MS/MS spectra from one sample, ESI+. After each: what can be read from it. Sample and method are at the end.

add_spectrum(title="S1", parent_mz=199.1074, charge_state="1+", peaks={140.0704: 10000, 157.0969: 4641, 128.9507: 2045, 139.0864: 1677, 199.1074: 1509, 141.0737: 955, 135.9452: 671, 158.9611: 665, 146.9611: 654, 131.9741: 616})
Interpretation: Likely formula C9H14N2O3 ([M+H]+, ion C9H15N2O3+). (p = 0.95). Elutes at 0.5 min.

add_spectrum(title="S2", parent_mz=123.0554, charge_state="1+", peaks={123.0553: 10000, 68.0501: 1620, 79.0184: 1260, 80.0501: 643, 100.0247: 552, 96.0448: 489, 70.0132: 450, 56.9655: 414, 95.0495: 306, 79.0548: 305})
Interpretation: Ion formula C6H7N2O+; adduct and structure open. Likely class: Pyridines and derivatives. Possibly formed in the source. (p = 0.99). Elutes at 0.5 min.

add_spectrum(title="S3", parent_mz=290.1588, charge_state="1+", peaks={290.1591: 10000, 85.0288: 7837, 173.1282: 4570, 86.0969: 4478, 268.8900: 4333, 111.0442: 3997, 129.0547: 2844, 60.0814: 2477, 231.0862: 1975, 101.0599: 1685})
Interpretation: acylcarnitine; CAR 6:1;O2; C13H23NO6; [M+H]+. Elutes at 0.6 min.

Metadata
Source: Homo sapiens
Mass spectrometer: Q Exactive
Study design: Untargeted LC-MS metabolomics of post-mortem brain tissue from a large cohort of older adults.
This injection: material: brain tissue
Title: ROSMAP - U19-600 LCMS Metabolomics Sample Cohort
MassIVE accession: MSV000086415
